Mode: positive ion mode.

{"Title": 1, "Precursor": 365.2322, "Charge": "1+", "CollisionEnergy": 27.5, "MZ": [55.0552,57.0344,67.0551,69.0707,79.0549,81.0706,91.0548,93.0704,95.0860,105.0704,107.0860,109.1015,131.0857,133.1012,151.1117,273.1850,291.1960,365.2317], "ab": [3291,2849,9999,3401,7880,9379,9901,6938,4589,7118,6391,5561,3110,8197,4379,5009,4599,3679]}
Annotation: Ion formula C21H33O5+; adduct and structure open. (p = 1.00).
Peak formulas, by exact mass: 55.0552: C4H7+; 57.0344: C3H5O+; 67.0551: C5H7+; 69.0707: C5H9+; 79.0549: C6H7+; 81.0706: C6H9+; 91.0548: C7H7+; 93.0704: C7H9+; 95.0860: C7H11+; 105.0704: C8H9+; 107.0860: C8H11+; 109.1015: C8H13+; 131.0857: C10H11+; 133.1012: C10H13+; 151.1117: C10H15O+; 273.1850: C18H25O2+ (loss of C3H8O3); 291.1960: C18H27O3+ (loss of C3H6O2); 365.2317: C21H33O5+ precursor

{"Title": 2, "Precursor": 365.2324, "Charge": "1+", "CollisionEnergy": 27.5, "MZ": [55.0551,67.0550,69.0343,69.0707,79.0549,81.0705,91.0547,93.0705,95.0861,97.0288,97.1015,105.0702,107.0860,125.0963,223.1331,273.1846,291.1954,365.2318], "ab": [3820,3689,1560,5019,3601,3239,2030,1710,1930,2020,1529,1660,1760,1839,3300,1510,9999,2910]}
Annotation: Ion formula C21H33O5+; adduct and structure open. (p = 0.99).
Peak formulas, by exact mass: 55.0551: C4H7+; 67.0550: C5H7+; 69.0343: C4H5O+; 69.0707: C5H9+; 79.0549: C6H7+; 81.0705: C6H9+; 91.0547: C7H7+; 93.0705: C7H9+; 95.0861: C7H11+; 97.0288: C5H5O2+; 97.1015: C7H13+; 105.0702: C8H9+; 107.0860: C8H11+; 125.0963: C8H13O+; 223.1331: C13H19O3+; 273.1846: C18H25O2+ (loss of C3H8O3); 291.1954: C18H27O3+ (loss of C3H6O2); 365.2318: C21H33O5+ precursor

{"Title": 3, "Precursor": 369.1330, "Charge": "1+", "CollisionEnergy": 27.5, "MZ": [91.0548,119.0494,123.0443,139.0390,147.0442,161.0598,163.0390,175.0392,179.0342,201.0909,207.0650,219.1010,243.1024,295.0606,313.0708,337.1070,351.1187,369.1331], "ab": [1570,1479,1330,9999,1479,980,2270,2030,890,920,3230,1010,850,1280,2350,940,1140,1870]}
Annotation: Ion formula C21H21O6+; adduct and structure open. (p = 0.99).
Peak formulas, by exact mass: 91.0548: C7H7+; 119.0494: C8H7O+; 123.0443: C7H7O2+; 139.0390: C7H7O3+; 147.0442: C9H7O2+; 161.0598: C10H9O2+; 163.0390: C9H7O3+; 175.0392: C10H7O3+; 179.0342: C9H7O4+; 201.0909: C13H13O2+; 207.0650: C11H11O4+; 219.1010: C13H15O3+; 243.1024: C15H15O3+; 295.0606: C17H11O5+ (loss of C4H10O); 313.0708: C17H13O6+ (loss of C4H8); 337.1070: C20H17O5+ (loss of CH4O); 369.1331: C21H21O6+ precursor

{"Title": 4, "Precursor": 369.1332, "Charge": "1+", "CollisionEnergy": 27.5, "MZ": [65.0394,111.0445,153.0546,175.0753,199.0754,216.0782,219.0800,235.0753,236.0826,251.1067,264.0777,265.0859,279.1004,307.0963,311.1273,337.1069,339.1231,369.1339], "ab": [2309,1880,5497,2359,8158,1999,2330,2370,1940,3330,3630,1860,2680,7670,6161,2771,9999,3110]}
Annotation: Ion formula C21H21O6+; adduct and structure open. (p = 0.99).
Peak formulas, by exact mass: 65.0394: C5H5+; 111.0445: C6H7O2+; 153.0546: C8H9O3+; 175.0753: C11H11O2+; 199.0754: C13H11O2+; 216.0782: C13H12O3+•; 219.0800: C16H11O+; 235.0753: C16H11O2+; 236.0826: C16H12O2+•; 251.1067: C17H15O2+; 264.0777: C17H12O3+•; 265.0859: C17H13O3+; 307.0963: C19H15O4+ (loss of C2H6O2); 311.1273: C19H19O4+ (loss of C2H2O2); 337.1069: C20H17O5+ (loss of CH4O); 339.1231: C20H19O5+ (loss of CH2O); 369.1339: C21H21O6+ precursor

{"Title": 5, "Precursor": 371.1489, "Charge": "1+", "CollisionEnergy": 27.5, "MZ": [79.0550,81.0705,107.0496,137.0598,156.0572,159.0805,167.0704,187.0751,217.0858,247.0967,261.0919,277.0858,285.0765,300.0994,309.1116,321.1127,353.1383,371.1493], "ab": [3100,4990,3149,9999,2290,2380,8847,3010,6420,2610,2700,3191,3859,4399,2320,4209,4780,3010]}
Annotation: Ion formula C21H23O6+; adduct and structure open. (p = 0.99).
Peak formulas, by exact mass: 79.0550: C6H7+; 81.0705: C6H9+; 107.0496: C7H7O+; 137.0598: C8H9O2+; 156.0572: C11H8O+•; 159.0805: C11H11O+; 167.0704: C9H11O3+; 187.0751: C12H11O2+; 217.0858: C13H13O3+; 247.0967: C14H15O4+; 261.0919: C18H13O2+; 277.0858: C18H13O3+ (loss of C3H10O3); 285.0765: C16H13O5+ (loss of C5H10O); 300.0994: C17H16O5+•; 309.1116: C19H17O4+ (loss of C2H6O2); 321.1127: C20H17O4+ (loss of CH6O2); 353.1383: C21H21O5+ (loss of H2O); 371.1493: C21H23O6+ precursor

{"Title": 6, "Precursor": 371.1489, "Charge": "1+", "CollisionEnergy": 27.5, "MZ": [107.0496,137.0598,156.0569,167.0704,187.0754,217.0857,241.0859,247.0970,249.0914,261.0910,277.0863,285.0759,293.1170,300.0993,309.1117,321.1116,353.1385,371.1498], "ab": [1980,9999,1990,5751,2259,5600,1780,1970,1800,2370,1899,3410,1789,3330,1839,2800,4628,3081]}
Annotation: Ion formula C21H23O6+; adduct and structure open. (p = 0.99).
Peak formulas, by exact mass: 107.0496: C7H7O+; 137.0598: C8H9O2+; 156.0569: C11H8O+•; 167.0704: C9H11O3+; 187.0754: C12H11O2+; 217.0857: C13H13O3+; 241.0859: C15H13O3+; 247.0970: C14H15O4+; 249.0914: C17H13O2+; 261.0910: C18H13O2+; 277.0863: C18H13O3+ (loss of C3H10O3); 285.0759: C16H13O5+ (loss of C5H10O); 293.1170: C19H17O3+ (loss of C2H6O3); 300.0993: C17H16O5+•; 309.1117: C19H17O4+ (loss of C2H6O2); 321.1116: C20H17O4+ (loss of CH6O2); 353.1385: C21H21O5+ (loss of H2O); 371.1498: C21H23O6+ precursor

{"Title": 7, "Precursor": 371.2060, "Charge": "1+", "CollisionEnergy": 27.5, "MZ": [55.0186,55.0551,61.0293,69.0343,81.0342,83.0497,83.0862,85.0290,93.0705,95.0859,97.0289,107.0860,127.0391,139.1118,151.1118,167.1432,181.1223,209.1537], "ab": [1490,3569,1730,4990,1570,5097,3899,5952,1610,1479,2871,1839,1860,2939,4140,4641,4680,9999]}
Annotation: Ion formula C19H31O7+; adduct and structure open. (p = 0.99).
Peak formulas, by exact mass: 55.0186: C3H3O+; 55.0551: C4H7+; 61.0293: C2H5O2+; 69.0343: C4H5O+; 81.0342: C5H5O+; 83.0497: C5H7O+; 83.0862: C6H11+; 85.0290: C4H5O2+; 93.0705: C7H9+; 95.0859: C7H11+; 97.0289: C5H5O2+; 107.0860: C8H11+; 127.0391: C6H7O3+; 139.1118: C9H15O+; 151.1118: C10H15O+; 167.1432: C11H19O+; 181.1223: C11H17O2+; 209.1537: C13H21O2+

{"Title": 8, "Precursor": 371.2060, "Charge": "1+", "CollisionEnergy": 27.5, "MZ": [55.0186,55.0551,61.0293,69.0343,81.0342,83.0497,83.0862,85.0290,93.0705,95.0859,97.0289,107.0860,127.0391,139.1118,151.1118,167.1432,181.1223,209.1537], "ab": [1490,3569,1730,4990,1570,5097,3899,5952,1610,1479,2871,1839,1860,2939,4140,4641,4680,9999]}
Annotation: Ion formula C19H31O7+; adduct and structure open. (p = 0.99).
Peak formulas, by exact mass: 55.0186: C3H3O+; 55.0551: C4H7+; 61.0293: C2H5O2+; 69.0343: C4H5O+; 81.0342: C5H5O+; 83.0497: C5H7O+; 83.0862: C6H11+; 85.0290: C4H5O2+; 93.0705: C7H9+; 95.0859: C7H11+; 97.0289: C5H5O2+; 107.0860: C8H11+; 127.0391: C6H7O3+; 139.1118: C9H15O+; 151.1118: C10H15O+; 167.1432: C11H19O+; 181.1223: C11H17O2+; 209.1537: C13H21O2+

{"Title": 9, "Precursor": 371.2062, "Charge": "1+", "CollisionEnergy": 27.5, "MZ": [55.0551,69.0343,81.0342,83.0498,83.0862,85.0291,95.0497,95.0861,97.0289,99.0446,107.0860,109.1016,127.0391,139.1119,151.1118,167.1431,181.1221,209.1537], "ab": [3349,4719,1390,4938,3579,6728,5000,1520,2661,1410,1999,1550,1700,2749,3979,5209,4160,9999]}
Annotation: Ion formula C19H31O7+; adduct and structure open. (p = 0.99).
Peak formulas, by exact mass: 55.0551: C4H7+; 69.0343: C4H5O+; 81.0342: C5H5O+; 83.0498: C5H7O+; 83.0862: C6H11+; 85.0291: C4H5O2+; 95.0497: C6H7O+; 95.0861: C7H11+; 97.0289: C5H5O2+; 99.0446: C5H7O2+; 107.0860: C8H11+; 109.1016: C8H13+; 127.0391: C6H7O3+; 139.1119: C9H15O+; 151.1118: C10H15O+; 167.1431: C11H19O+; 181.1221: C11H17O2+; 209.1537: C13H21O2+

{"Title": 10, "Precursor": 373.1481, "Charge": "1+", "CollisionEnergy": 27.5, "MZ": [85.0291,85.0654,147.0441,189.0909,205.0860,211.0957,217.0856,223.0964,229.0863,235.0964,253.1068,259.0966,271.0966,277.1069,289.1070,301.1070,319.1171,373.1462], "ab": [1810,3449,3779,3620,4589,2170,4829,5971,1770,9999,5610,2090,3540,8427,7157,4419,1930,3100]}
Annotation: Ion C17H25O9+, likely [M+H]+ of C17H24O9; structure open. (p = 0.99).
Peak formulas, by exact mass: 85.0291: C4H5O2+; 85.0654: C5H9O+; 147.0441: C9H7O2+; 189.0909: C12H13O2+; 205.0860: C12H13O3+; 211.0957: C11H15O4+; 223.0964: C12H15O4+; 229.0863: C14H13O3+; 235.0964: C13H15O4+; 253.1068: C13H17O5+; 259.0966: C15H15O4+; 271.0966: C16H15O4+; 277.1069: C15H17O5+ (loss of C2H8O4); 289.1070: C16H17O5+ (loss of CH8O4); 301.1070: C17H17O5+ (loss of H8O4); 319.1171: C17H19O6+ (loss of 3 H2O); 373.1462: C17H25O9+ precursor

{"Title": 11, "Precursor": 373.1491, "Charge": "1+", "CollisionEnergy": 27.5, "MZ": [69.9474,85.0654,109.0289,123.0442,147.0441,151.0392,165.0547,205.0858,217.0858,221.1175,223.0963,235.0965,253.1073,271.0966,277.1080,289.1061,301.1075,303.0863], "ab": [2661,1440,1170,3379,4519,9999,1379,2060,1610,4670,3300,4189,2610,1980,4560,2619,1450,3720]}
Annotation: Ion C17H25O9+, likely [M+H]+ of C17H24O9; structure open. Likely class: Organooxygen compounds. (p = 0.98).
Peak formulas, by exact mass: 85.0654: C5H9O+; 109.0289: C6H5O2+; 123.0442: C7H7O2+; 147.0441: C9H7O2+; 151.0392: C8H7O3+; 165.0547: C9H9O3+; 205.0858: C12H13O3+; 221.1175: C13H17O3+; 223.0963: C12H15O4+; 235.0965: C13H15O4+; 253.1073: C13H17O5+; 271.0966: C16H15O4+; 277.1080: C15H17O5+ (loss of C2H8O4); 301.1075: C17H17O5+ (loss of H8O4); 303.0863: C16H15O6+ (loss of CH10O3)

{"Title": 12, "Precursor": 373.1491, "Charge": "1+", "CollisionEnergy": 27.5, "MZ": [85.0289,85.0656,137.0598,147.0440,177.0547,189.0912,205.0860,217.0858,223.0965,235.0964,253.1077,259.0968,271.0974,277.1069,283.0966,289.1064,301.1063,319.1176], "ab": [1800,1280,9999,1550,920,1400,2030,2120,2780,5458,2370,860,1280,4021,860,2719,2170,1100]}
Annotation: Ion C17H25O9+, likely [M+H]+ of C17H24O9; structure open. (p = 0.99).
Peak formulas, by exact mass: 85.0289: C4H5O2+; 85.0656: C5H9O+; 137.0598: C8H9O2+; 147.0440: C9H7O2+; 177.0547: C10H9O3+; 189.0912: C12H13O2+; 205.0860: C12H13O3+; 223.0965: C12H15O4+; 235.0964: C13H15O4+; 253.1077: C13H17O5+; 259.0968: C15H15O4+; 271.0974: C16H15O4+; 277.1069: C15H17O5+ (loss of C2H8O4); 283.0966: C17H15O4+ (loss of H10O5); 289.1064: C16H17O5+ (loss of CH8O4); 301.1063: C17H17O5+ (loss of H8O4); 319.1176: C17H19O6+ (loss of 3 H2O)

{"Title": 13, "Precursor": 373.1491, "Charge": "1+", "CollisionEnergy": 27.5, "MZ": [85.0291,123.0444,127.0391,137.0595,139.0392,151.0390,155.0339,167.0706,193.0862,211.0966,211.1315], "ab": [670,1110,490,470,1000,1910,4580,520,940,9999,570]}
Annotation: Ion C17H25O9+, likely [M+H]+ of C17H24O9; structure open. (p = 0.96).
Peak formulas, by exact mass: 85.0291: C4H5O2+; 123.0444: C7H7O2+; 127.0391: C6H7O3+; 137.0595: C8H9O2+; 139.0392: C7H7O3+; 151.0390: C8H7O3+; 155.0339: C7H7O4+; 167.0706: C9H11O3+; 193.0862: C11H13O3+; 211.0966: C11H15O4+
Structure candidates for C17H24O9 [M+H]+, most likely first: 1-[(3-methylbutanoyl)phloroglucinyl]-glucopyranoside, CC(C)CC(=O)c1c(O)cc(O)cc1OC1OC(CO)C(O)C(O)C1O 7%; CC(C)CC(=O)c1c(O)cc(OC2OC(CO)C(O)C(O)C2O)cc1O (in silico) 5%; multifidol glucoside, CCC(C)C(=O)c1c(O)cc(O)cc1OC1OC(CO)C(O)C(O)C1O 4%; none of these 84%

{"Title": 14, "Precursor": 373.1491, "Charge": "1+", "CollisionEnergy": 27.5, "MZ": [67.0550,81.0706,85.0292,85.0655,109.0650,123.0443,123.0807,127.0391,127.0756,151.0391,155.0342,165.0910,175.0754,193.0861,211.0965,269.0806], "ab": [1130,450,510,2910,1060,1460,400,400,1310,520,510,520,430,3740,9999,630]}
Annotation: Ion C17H25O9+, likely [M+H]+ of C17H24O9; structure open. Likely class: Organooxygen compounds. (p = 0.98).
Peak formulas, by exact mass: 67.0550: C5H7+; 81.0706: C6H9+; 85.0292: C4H5O2+; 85.0655: C5H9O+; 109.0650: C7H9O+; 123.0443: C7H7O2+; 123.0807: C8H11O+; 127.0391: C6H7O3+; 127.0756: C7H11O2+; 151.0391: C8H7O3+; 155.0342: C7H7O4+; 165.0910: C10H13O2+; 175.0754: C11H11O2+; 193.0861: C11H13O3+; 211.0965: C11H15O4+; 269.0806: C16H13O4+

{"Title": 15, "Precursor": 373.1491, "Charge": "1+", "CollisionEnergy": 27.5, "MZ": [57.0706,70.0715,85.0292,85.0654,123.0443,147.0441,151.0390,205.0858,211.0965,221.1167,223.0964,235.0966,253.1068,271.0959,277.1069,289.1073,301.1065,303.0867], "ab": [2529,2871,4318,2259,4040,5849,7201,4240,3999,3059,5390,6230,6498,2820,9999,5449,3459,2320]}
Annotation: Ion C17H25O9+, likely [M+H]+ of C17H24O9; structure open. Likely class: Organooxygen compounds. (p = 0.98).
Peak formulas, by exact mass: 57.0706: C4H9+; 85.0292: C4H5O2+; 85.0654: C5H9O+; 123.0443: C7H7O2+; 147.0441: C9H7O2+; 151.0390: C8H7O3+; 205.0858: C12H13O3+; 211.0965: C11H15O4+; 221.1167: C13H17O3+; 223.0964: C12H15O4+; 235.0966: C13H15O4+; 253.1068: C13H17O5+; 271.0959: C16H15O4+; 277.1069: C15H17O5+ (loss of C2H8O4); 289.1073: C16H17O5+ (loss of CH8O4); 301.1065: C17H17O5+ (loss of H8O4); 303.0867: C16H15O6+ (loss of CH10O3)

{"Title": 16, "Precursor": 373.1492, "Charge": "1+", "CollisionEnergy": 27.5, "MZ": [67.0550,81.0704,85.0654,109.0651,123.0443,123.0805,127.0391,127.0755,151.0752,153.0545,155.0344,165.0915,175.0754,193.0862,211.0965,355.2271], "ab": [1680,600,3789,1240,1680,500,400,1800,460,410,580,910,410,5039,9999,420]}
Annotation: Ion C17H25O9+, likely [M+H]+ of C17H24O9; structure open. Likely class: Organooxygen compounds. (p = 0.99).
Peak formulas, by exact mass: 67.0550: C5H7+; 81.0704: C6H9+; 85.0654: C5H9O+; 109.0651: C7H9O+; 123.0443: C7H7O2+; 123.0805: C8H11O+; 127.0391: C6H7O3+; 127.0755: C7H11O2+; 151.0752: C9H11O2+; 153.0545: C8H9O3+; 155.0344: C7H7O4+; 165.0915: C10H13O2+; 175.0754: C11H11O2+; 193.0862: C11H13O3+; 211.0965: C11H15O4+

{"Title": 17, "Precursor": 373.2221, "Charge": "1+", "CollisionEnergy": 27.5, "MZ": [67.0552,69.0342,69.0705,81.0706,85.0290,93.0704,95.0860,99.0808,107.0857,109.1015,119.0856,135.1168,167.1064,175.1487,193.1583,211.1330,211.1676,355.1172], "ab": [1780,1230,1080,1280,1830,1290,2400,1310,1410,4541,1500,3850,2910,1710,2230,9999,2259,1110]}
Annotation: Ion C19H33O7+, likely [M+H]+ of C19H32O7; structure open. (p = 0.97).
Peak formulas, by exact mass: 67.0552: C5H7+; 69.0342: C4H5O+; 69.0705: C5H9+; 81.0706: C6H9+; 85.0290: C4H5O2+; 93.0704: C7H9+; 95.0860: C7H11+; 99.0808: C6H11O+; 107.0857: C8H11+; 109.1015: C8H13+; 119.0856: C9H11+; 135.1168: C10H15+; 167.1064: C10H15O2+; 175.1487: C13H19+; 193.1583: C13H21O+; 211.1330: C12H19O3+

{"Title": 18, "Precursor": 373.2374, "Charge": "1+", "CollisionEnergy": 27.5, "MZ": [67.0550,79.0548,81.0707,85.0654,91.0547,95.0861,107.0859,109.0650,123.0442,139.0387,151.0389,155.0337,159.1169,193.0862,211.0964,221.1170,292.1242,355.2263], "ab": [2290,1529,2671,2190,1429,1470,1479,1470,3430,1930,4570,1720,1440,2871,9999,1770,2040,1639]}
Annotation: Level 4: C23H33O4+.
Peak formulas, by exact mass: 67.0550: C5H7+; 79.0548: C6H7+; 81.0707: C6H9+; 85.0654: C5H9O+; 91.0547: C7H7+; 95.0861: C7H11+; 107.0859: C8H11+; 109.0650: C7H9O+; 123.0442: C7H7O2+; 139.0387: C7H7O3+; 151.0389: C8H7O3+; 155.0337: C7H7O4+; 159.1169: C12H15+; 193.0862: C11H13O3+; 211.0964: C11H15O4+; 221.1170: C13H17O3+; 355.2263: C23H31O3+ (loss of H2O)

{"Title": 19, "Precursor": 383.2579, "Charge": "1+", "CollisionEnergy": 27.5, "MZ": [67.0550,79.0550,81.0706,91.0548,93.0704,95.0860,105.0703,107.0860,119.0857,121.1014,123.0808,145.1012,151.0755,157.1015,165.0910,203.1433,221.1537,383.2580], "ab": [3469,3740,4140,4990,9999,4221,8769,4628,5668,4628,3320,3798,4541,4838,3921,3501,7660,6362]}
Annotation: Ion C25H35O3+, likely [M+H]+ of C25H34O3; structure open. Likely class: Prenol lipids. (p = 0.74).
Peak formulas, by exact mass: 67.0550: C5H7+; 79.0550: C6H7+; 81.0706: C6H9+; 91.0548: C7H7+; 93.0704: C7H9+; 95.0860: C7H11+; 105.0703: C8H9+; 107.0860: C8H11+; 119.0857: C9H11+; 121.1014: C9H13+; 123.0808: C8H11O+; 145.1012: C11H13+; 151.0755: C9H11O2+; 157.1015: C12H13+; 165.0910: C10H13O2+; 203.1433: C14H19O+; 221.1537: C14H21O2+; 383.2580: C25H35O3+ precursor
Structure candidates for C25H34O3 [M+H]+, most likely first: 5,6-epoxy-3-hydroxy-5,6-dihydro-12'-apo-beta-caroten-12'-al, CC(C=O)=CC=CC=C(C)C=CC=C(C)C=CC12OC1(C)CC(O)CC2(C)C 25%; CC(C=O)=CC=CC=C(C)C=CC=C(C)C=C=C1C(C)(C)CC(O)CC1(C)O 4%; CC(C=CC=C(C)C=CC1=C(C)C(=O)C(O)CC1(C)C)=CC=CC=C(C)CO (in silico) 3%; none of these 68%

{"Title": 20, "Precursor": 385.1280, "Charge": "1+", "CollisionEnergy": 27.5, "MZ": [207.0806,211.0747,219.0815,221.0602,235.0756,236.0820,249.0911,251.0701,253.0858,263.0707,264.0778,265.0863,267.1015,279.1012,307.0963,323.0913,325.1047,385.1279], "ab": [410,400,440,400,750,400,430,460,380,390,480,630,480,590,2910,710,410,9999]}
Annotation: Ion C21H21O7+, likely [M+H]+ of C21H20O7; structure open. (p = 0.87).
Peak formulas, by exact mass: 207.0806: C15H11O+; 211.0747: C14H11O2+; 219.0815: C16H11O+; 221.0602: C15H9O2+; 235.0756: C16H11O2+; 249.0911: C17H13O2+; 251.0701: C16H11O3+; 253.0858: C16H13O3+; 263.0707: C17H11O3+; 264.0778: C17H12O3+•; 265.0863: C17H13O3+; 267.1015: C17H15O3+; 279.1012: C18H15O3+; 307.0963: C19H15O4+ (loss of C2H6O3); 323.0913: C19H15O5+ (loss of C2H6O2); 385.1279: C21H21O7+ precursor
Structure candidates for C21H20O7 [M+H]+, most likely first: COc1cc(-c2c3c(cc4c2OCO4)CC2COC(=O)C2C3)cc(OC)c1O 11%; COc1cc2c(c(OC)c1O)-c1cc3c(cc1CC1COC(=O)C1C2)OCO3 11%; none of these 78%

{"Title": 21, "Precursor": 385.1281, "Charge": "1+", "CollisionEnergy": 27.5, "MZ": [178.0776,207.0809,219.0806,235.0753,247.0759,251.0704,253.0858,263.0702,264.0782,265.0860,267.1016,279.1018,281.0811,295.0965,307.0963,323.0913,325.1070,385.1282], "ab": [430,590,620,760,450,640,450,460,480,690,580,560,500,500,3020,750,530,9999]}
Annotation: Ion formula C21H21O7+; adduct and structure open. (p = 0.99).
Peak formulas, by exact mass: 178.0776: C14H10+•; 207.0809: C15H11O+; 219.0806: C16H11O+; 235.0753: C16H11O2+; 247.0759: C17H11O2+; 251.0704: C16H11O3+; 253.0858: C16H13O3+; 263.0702: C17H11O3+; 264.0782: C17H12O3+•; 265.0860: C17H13O3+; 267.1016: C17H15O3+; 279.1018: C18H15O3+; 281.0811: C17H13O4+; 295.0965: C18H15O4+ (loss of C3H6O3); 307.0963: C19H15O4+ (loss of C2H6O3); 323.0913: C19H15O5+ (loss of C2H6O2); 325.1070: C19H17O5+ (loss of C2H4O2); 385.1282: C21H21O7+ precursor

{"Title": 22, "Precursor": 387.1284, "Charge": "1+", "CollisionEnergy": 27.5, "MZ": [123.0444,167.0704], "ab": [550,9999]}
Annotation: Ion formula C17H23O10+; adduct and structure open. (p = 0.98).
Peak formulas, by exact mass: 123.0444: C7H7O2+; 167.0704: C9H11O3+

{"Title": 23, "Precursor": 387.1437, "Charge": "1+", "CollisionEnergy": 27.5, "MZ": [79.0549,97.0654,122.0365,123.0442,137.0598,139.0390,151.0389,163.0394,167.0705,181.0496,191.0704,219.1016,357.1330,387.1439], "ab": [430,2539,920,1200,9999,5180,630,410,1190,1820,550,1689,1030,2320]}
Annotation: Ion formula C21H23O7+; adduct and structure open. (p = 1.00).
Peak formulas, by exact mass: 79.0549: C6H7+; 97.0654: C6H9O+; 123.0442: C7H7O2+; 137.0598: C8H9O2+; 139.0390: C7H7O3+; 151.0389: C8H7O3+; 163.0394: C9H7O3+; 167.0705: C9H11O3+; 181.0496: C9H9O4+; 191.0704: C11H11O3+; 219.1016: C13H15O3+; 357.1330: C20H21O6+ (loss of CH2O); 387.1439: C21H23O7+ precursor

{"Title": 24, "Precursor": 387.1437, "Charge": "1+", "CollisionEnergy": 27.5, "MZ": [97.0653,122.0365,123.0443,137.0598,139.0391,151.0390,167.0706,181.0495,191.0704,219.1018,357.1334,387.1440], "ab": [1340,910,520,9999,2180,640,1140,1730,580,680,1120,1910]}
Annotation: Ion formula C21H23O7+; adduct and structure open. (p = 1.00).
Peak formulas, by exact mass: 97.0653: C6H9O+; 123.0443: C7H7O2+; 137.0598: C8H9O2+; 139.0391: C7H7O3+; 151.0390: C8H7O3+; 167.0706: C9H11O3+; 181.0495: C9H9O4+; 191.0704: C11H11O3+; 219.1018: C13H15O3+; 357.1334: C20H21O6+ (loss of CH2O); 387.1440: C21H23O7+ precursor

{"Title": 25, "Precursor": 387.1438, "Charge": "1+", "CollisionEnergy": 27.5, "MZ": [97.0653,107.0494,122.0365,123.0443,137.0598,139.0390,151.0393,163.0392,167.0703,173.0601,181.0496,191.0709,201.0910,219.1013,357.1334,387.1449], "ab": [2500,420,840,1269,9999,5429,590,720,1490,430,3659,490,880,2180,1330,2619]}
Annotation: Ion formula C21H23O7+; adduct and structure open. (p = 1.00).
Peak formulas, by exact mass: 97.0653: C6H9O+; 107.0494: C7H7O+; 123.0443: C7H7O2+; 137.0598: C8H9O2+; 139.0390: C7H7O3+; 151.0393: C8H7O3+; 163.0392: C9H7O3+; 167.0703: C9H11O3+; 173.0601: C11H9O2+; 181.0496: C9H9O4+; 191.0709: C11H11O3+; 201.0910: C13H13O2+; 219.1013: C13H15O3+; 357.1334: C20H21O6+ (loss of CH2O); 387.1449: C21H23O7+ precursor

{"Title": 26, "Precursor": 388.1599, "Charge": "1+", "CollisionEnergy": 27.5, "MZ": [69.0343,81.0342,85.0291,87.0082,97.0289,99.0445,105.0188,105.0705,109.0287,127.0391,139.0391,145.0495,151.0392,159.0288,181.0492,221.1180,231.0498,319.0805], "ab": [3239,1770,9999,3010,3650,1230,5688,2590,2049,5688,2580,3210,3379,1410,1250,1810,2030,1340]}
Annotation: Ion C17H26NO9+, likely [M+NH4]+ of C17H22O9; structure open. (p = 0.95).
Peak formulas, by exact mass: 69.0343: C4H5O+; 81.0342: C5H5O+; 85.0291: C4H5O2+; 87.0082: C3H3O3+; 97.0289: C5H5O2+; 99.0445: C5H7O2+; 105.0188: C3H5O4+; 105.0705: C8H9+; 109.0287: C6H5O2+; 127.0391: C6H7O3+; 139.0391: C7H7O3+; 145.0495: C6H9O4+; 151.0392: C8H7O3+; 159.0288: C6H7O5+; 181.0492: C9H9O4+; 221.1180: C13H17O3+; 231.0498: C9H11O7+
Structure candidates for C17H22O9 [M+NH4]+, most likely first: O=C(O)CC(=O)OCC1OC(OCCc2ccccc2)C(O)C(O)C1O (in silico) 15%; none of these 85%

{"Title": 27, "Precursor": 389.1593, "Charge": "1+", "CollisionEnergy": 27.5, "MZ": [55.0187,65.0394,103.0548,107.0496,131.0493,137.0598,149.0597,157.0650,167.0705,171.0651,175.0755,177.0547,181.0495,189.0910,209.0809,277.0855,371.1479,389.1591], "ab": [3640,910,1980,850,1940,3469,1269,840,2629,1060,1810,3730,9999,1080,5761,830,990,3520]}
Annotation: Ion C21H25O7+, likely [M+H]+ of C21H24O7; structure open. Likely class: Furanoid lignans. (p = 0.75).
Peak formulas, by exact mass: 55.0187: C3H3O+; 65.0394: C5H5+; 103.0548: C8H7+; 107.0496: C7H7O+; 131.0493: C9H7O+; 137.0598: C8H9O2+; 149.0597: C9H9O2+; 157.0650: C11H9O+; 167.0705: C9H11O3+; 171.0651: C8H11O4+; 175.0755: C11H11O2+; 177.0547: C10H9O3+; 181.0495: C9H9O4+; 189.0910: C12H13O2+; 209.0809: C11H13O4+; 277.0855: C18H13O3+; 389.1591: C21H25O7+ precursor
Structure candidates for C21H24O7 [M+H]+, most likely first: Medioresil, COc1cc(C2OCC3C(c4cc(OC)c(O)c(OC)c4)OCC23)ccc1O 12%; COc1cc(CC2COCC2C(=O)c2cc(OC)c(O)c(OC)c2)ccc1O (in silico) 11%; none of these 77%

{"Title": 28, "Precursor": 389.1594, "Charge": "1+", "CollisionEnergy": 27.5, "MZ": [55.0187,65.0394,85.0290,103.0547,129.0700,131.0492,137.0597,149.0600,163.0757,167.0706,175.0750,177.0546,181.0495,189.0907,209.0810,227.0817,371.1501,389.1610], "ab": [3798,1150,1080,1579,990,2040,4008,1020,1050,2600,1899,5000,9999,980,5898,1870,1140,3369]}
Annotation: Ion formula C21H25O7+; adduct and structure open. Likely class: Furanoid lignans. (p = 1.00).
Peak formulas, by exact mass: 55.0187: C3H3O+; 65.0394: C5H5+; 85.0290: C4H5O2+; 103.0547: C8H7+; 129.0700: C10H9+; 131.0492: C9H7O+; 137.0597: C8H9O2+; 149.0600: C9H9O2+; 163.0757: C10H11O2+; 167.0706: C9H11O3+; 175.0750: C11H11O2+; 177.0546: C10H9O3+; 181.0495: C9H9O4+; 189.0907: C12H13O2+; 209.0810: C11H13O4+; 371.1501: C21H23O6+ (loss of H2O); 389.1610: C21H25O7+ precursor

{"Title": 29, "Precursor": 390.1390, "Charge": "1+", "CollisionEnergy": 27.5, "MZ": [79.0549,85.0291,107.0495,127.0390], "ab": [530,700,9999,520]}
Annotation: Ion C16H24NO10+, likely [M+NH4]+ of C16H20O10; structure open. Likely class: Organooxygen compounds. (p = 0.99).
Peak formulas, by exact mass: 79.0549: C6H7+; 85.0291: C4H5O2+; 107.0495: C7H7O+; 127.0390: C6H7O3+
Structure candidates for C16H20O10 [M+NH4]+, most likely first: O=C(O)CC(=O)OCC1OC(Oc2ccccc2CO)C(O)C(O)C1O (in silico) 15%; none of these 85%

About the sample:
Species named by the depositors: Indigofera bungeana
MS platform: Q Exactive
Dataset: Reference metabolome of Indigofera bungeana, several tissues, redundant spectra removed
